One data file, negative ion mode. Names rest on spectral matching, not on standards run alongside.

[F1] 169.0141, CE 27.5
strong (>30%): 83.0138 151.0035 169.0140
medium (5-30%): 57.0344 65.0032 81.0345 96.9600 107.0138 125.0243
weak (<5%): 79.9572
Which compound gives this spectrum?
C7H5O5-; most likely C7H6O5 as [M-H]-. No structure assigned. Class: Benzene and substituted derivatives. (p = 0.98).
Possible structures for C7H6O5 [M-H]- (probability): 0.47 Phloroglucinol carboxylic acid, O=C(O)c1c(O)cc(O)cc1O | 0.12 7-oxabicyclo[4.2.0]octa-1(6),2,4-triene-4,5,8,8-tetrol, Oc1ccc2c(c1O)OC2(O)O | 0.09 2,3,6-trihydroxybenzoic acid, O=C(O)c1c(O)ccc(O)c1O | 0.03 1,3-benzodioxole-2,2,5-triol, Oc1ccc2c(c1)OC(O)(O)O2 | 0.29 other
Peak assignments: 65.0032 C4HO- | 81.0345 C5H5O- (loss of C2O4) | 83.0138 C4H3O2- (loss of C3H2O3) | 125.0243 C6H5O3- (loss of CO2) | 169.0140 C7H5O5- precursor

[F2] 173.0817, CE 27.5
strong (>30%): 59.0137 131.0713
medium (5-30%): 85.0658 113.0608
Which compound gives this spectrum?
Ion formula C8H13O4-; adduct and structure open. (p = 1.00).
Peak assignments: 59.0137 C2H3O2- | 85.0658 C5H9O- (loss of C3H4O3) | 113.0608 C6H9O2- (loss of C2H4O2) | 131.0713 C6H11O3- (loss of C2H2O)

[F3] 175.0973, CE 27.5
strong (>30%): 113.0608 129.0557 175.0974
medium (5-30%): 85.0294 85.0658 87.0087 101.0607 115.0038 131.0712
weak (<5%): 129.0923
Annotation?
Ion formula C8H15O4-; adduct and structure open. (p = 1.00).
Peak assignments: 85.0294 C4H5O2- (loss of C4H10O2) | 85.0658 C5H9O- (loss of C3H6O3) | 87.0087 C3H3O3- (loss of C5H12O) | 101.0607 C5H9O2- (loss of C3H6O2) | 113.0608 C6H9O2- (loss of C2H6O2) | 129.0557 C6H9O3- (loss of C2H6O) | 129.0923 C7H13O2- (loss of CH2O2) | 131.0712 C6H11O3- (loss of C2H4O) | 175.0974 C8H15O4- precursor

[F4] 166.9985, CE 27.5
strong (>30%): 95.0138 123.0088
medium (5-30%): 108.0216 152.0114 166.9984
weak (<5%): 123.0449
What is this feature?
C7H3O5-; most likely C7H4O5 as [M-H]-. No structure assigned. (p = 0.96).
Possible structures for C7H4O5 [M-H]- (probability): 0.10 O=C(O)C1=CC(=O)C(=O)C(O)=C1 | 0.05 O=C(O)C1=CC(=O)C(O)=CC1=O (in silico) | 0.04 3-(2,5-dioxofuran-3-yl)prop-2-enoic acid, O=C(O)C=CC1=CC(=O)OC1=O | 0.03 O=C(O)C1=CC(=O)C2OC2C1=O (in silico) | 0.78 other
Peak assignments: 95.0138 C5H3O2- (loss of C2O3) | 166.9984 C7H3O5- precursor

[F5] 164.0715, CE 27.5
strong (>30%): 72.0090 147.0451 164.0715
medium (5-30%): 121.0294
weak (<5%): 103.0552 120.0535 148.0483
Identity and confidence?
Neutral formula C9H11NO2 ([M-H]-); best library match Phenylalanine, SMILES NC(Cc1ccccc1)C(=O)O. Isomers are not excluded.
Peak assignments: 72.0090 C2H2NO2- (loss of C7H8) | 121.0294 C7H5O2- (loss of C2H5N) | 147.0451 C9H7O2- (loss of NH3) | 164.0715 C9H10NO2- precursor

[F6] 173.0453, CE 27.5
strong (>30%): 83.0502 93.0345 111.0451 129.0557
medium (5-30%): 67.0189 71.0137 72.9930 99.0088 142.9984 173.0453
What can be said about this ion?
C7H9O5-; most likely C7H10O5 as [M-H]-. No structure assigned. (p = 0.96).
Possible structures for C7H10O5 [M-H]- (probability): 0.08 shikimic acid, O=C(O)C1=CC(O)C(O)C(O)C1 | 0.07 2-Oxoheptanedioic acid, O=C(O)CCCCC(=O)C(=O)O | 0.85 other
Peak assignments: 67.0189 C4H3O- | 71.0137 C3H3O2- | 72.9930 C2HO3- | 83.0502 C5H7O- (loss of C2H2O4) | 93.0345 C6H5O- (loss of CH4O4) | 99.0088 C4H3O3- (loss of C3H6O2) | 111.0451 C6H7O2- (loss of CH2O3) | 129.0557 C6H9O3- (loss of CO2) | 142.9984 C5H3O5- (loss of C2H6) | 173.0453 C7H9O5- precursor

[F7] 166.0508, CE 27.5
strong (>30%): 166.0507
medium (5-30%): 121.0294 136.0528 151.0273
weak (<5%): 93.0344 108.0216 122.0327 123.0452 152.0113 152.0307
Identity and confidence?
C8H8NO3-; most likely C8H9NO3 as [M-H]-. No structure assigned. (p = 1.00).
Possible structures for C8H9NO3 [M-H]- (probability): 0.16 4-ethyl-2-nitrophenol, CCc1ccc(O)c([N+](=O)[O-])c1 | 0.84 other
Peak assignments: 121.0294 C7H5O2- (loss of CH3NO) | 123.0452 C7H7O2- (loss of HNCO) | 151.0273 C7H5NO3-• | 166.0507 C8H8NO3- precursor

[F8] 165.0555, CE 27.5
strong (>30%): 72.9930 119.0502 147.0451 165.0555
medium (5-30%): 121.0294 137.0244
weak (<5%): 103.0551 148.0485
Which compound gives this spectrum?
[M-H]-, C9H10O3, O=C(O)C(O)Cc1ccccc1, 3-phenyllactic acid [level 2] The isomer Tropic acid (O=C(O)C(CO)c1ccccc1) fits about as well.
Peak assignments: 72.9930 C2HO3- (loss of C7H8) | 103.0551 C8H7- (loss of CH2O3) | 119.0502 C8H7O- (loss of CH2O2) | 147.0451 C9H7O2- (loss of H2O) | 165.0555 C9H9O3- precursor

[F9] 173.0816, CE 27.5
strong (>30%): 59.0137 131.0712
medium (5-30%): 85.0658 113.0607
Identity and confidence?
Ion formula C8H13O4-; adduct and structure open. (p = 1.00).
Peak assignments: 59.0137 C2H3O2- | 85.0658 C5H9O- (loss of C3H4O3) | 113.0607 C6H9O2- (loss of C2H4O2) | 131.0712 C6H11O3- (loss of C2H2O)

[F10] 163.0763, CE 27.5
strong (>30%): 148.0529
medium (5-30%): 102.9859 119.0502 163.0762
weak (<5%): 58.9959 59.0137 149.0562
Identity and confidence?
Ion formula C10H11O2-; adduct and structure open. Class: Phenols. (p = 1.00).
Peak assignments: 119.0502 C8H7O- (loss of C2H4O) | 148.0529 C9H8O2-• | 163.0762 C10H11O2- precursor

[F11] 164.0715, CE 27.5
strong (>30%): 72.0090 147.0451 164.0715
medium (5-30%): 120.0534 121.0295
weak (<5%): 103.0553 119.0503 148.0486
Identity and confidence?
Phenylalanine, C9H11NO2, [M-H]-, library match (level 2). SMILES c1cccc(CC(N)C(=O)O)c1.
Peak assignments: 72.0090 C2H2NO2- (loss of C7H8) | 119.0503 C8H7O- (loss of CH3NO) | 121.0295 C7H5O2- (loss of C2H5N) | 147.0451 C9H7O2- (loss of NH3) | 164.0715 C9H10NO2- precursor

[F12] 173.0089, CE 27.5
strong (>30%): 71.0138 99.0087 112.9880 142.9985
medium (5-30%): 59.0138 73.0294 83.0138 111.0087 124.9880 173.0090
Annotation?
[M-H]-, C6H6O6, O=C1OC(C(O)CO)C(=O)C1=O, Dehydroascorbic acid [level 2].
Peak assignments: 59.0138 C2H3O2- acetate or sugar cross-ring ion | 71.0138 C3H3O2- | 73.0294 C3H5O2- (loss of C3O4) | 83.0138 C4H3O2- (loss of C2H2O4) | 99.0087 C4H3O3- (loss of C2H2O3) | 111.0087 C5H3O3- (loss of CH2O3) | 112.9880 C4HO4- from *C1OC(=O)C(=O)C1=O | 142.9985 C5H3O5- (loss of CH2O) | 173.0090 C6H5O6- precursor

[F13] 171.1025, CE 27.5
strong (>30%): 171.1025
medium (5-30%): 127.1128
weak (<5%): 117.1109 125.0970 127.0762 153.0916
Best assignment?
Ion formula C9H15O3-; adduct and structure open. (p = 1.00).
Peak assignments: 125.0970 C8H13O- (loss of CH2O2) | 127.0762 C7H11O2- (loss of C2H4O) | 127.1128 C8H15O- (loss of CO2) | 153.0916 C9H13O2- (loss of H2O) | 171.1025 C9H15O3- precursor

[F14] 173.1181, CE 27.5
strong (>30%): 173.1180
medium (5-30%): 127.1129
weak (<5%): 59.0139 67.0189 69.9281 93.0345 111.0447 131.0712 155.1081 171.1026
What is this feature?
Ion formula C9H17O3-; adduct and structure open. (p = 1.00).
Peak assignments: 59.0139 C2H3O2- | 67.0189 C4H3O- | 93.0345 C6H5O- (loss of C3H12O2) | 111.0447 C6H7O2- (loss of C3H10O) | 127.1129 C8H15O- (loss of CH2O2) | 131.0712 C6H11O3- (loss of C3H6) | 155.1081 C9H15O2- (loss of H2O) | 173.1180 C9H17O3- precursor

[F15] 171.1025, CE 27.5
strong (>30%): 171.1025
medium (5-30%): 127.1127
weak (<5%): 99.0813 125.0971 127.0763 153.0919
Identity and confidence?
Ion formula C9H15O3-; adduct and structure open. (p = 1.00).
Peak assignments: 99.0813 C6H11O- (loss of C3H4O2) | 125.0971 C8H13O- (loss of CH2O2) | 127.0763 C7H11O2- (loss of C2H4O) | 127.1127 C8H15O- (loss of CO2) | 153.0919 C9H13O2- (loss of H2O) | 171.1025 C9H15O3- precursor

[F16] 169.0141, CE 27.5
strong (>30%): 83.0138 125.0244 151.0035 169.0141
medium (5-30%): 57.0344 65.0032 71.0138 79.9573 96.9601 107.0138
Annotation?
C7H5O5-; most likely C7H6O5 as [M-H]-. No structure assigned. Class: Benzene and substituted derivatives. (p = 0.96).
Possible structures for C7H6O5 [M-H]- (probability): 0.47 Phloroglucinol carboxylic acid, O=C(O)c1c(O)cc(O)cc1O | 0.12 7-oxabicyclo[4.2.0]octa-1(6),2,4-triene-4,5,8,8-tetrol, Oc1ccc2c(c1O)OC2(O)O | 0.09 2,3,6-trihydroxybenzoic acid, O=C(O)c1c(O)ccc(O)c1O | 0.03 1,3-benzodioxole-2,2,5-triol, Oc1ccc2c(c1)OC(O)(O)O2 | 0.29 other
Peak assignments: 65.0032 C4HO- | 71.0138 C3H3O2- (loss of C4H2O3) | 83.0138 C4H3O2- (loss of C3H2O3) | 125.0244 C6H5O3- (loss of CO2) | 169.0141 C7H5O5- precursor

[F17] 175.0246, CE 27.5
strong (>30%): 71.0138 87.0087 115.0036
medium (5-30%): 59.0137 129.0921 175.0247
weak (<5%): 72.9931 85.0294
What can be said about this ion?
[M-H]- of Ascorbic acid (C6H8O6); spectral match. OC1=C(O)C(C(O)CO)OC1=O The isomer OCC(O)c1oc(O)c(O)c1O fits about as well.
Peak assignments: 59.0137 C2H3O2- | 71.0138 C3H3O2- | 72.9931 C2HO3- | 85.0294 C4H5O2- (loss of C2H2O4) | 87.0087 C3H3O3- (loss of C3H4O3) | 115.0036 C4H3O4- (loss of C2H4O2) | 175.0247 C6H7O6- precursor

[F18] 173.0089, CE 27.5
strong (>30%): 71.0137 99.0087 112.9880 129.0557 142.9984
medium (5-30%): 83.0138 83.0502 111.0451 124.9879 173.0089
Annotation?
[M-H]- of C6H6O6. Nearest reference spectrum Dehydroascorbic acid, O=C1OC(C(O)CO)C(=O)C1=O; the fit is partial, so an isomer is as likely.
Peak assignments: 71.0137 C3H3O2- | 83.0138 C4H3O2- (loss of C2H2O4) | 99.0087 C4H3O3- (loss of C2H2O3) | 112.9880 C4HO4- (loss of C2H4O2) | 142.9984 C5H3O5- (loss of CH2O) | 173.0089 C6H5O6- precursor

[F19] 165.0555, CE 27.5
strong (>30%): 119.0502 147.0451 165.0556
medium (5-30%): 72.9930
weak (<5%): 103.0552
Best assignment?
Neutral formula C9H10O3 ([M-H]-); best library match 3-phenyllactic acid, SMILES c1ccccc1CC(O)C(=O)O. Could also be Tropic acid (O=C(O)C(CO)c1ccccc1).
Peak assignments: 72.9930 C2HO3- (loss of C7H8) | 103.0552 C8H7- (loss of CH2O3) | 119.0502 C8H7O- (loss of CH2O2) | 147.0451 C9H7O2- (loss of H2O) | 165.0556 C9H9O3- precursor

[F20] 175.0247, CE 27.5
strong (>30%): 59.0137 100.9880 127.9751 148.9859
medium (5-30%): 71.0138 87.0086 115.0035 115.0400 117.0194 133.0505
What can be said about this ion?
Ion formula C6H7O6-; adduct and structure open. (p = 0.99).
Peak assignments: 59.0137 C2H3O2- | 71.0138 C3H3O2- | 87.0086 C3H3O3- (loss of C3H4O3) | 100.9880 C3HO4- (loss of C3H6O2) | 115.0035 C4H3O4- (loss of C2H4O2) | 117.0194 C4H5O4- (loss of C2H2O2) | 127.9751 C4O5-•

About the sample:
Study organism: Salix chienii
Instrument: Q Exactive
Data set: Reference metabolome of Salix chienii, several tissues, redundant spectra removed
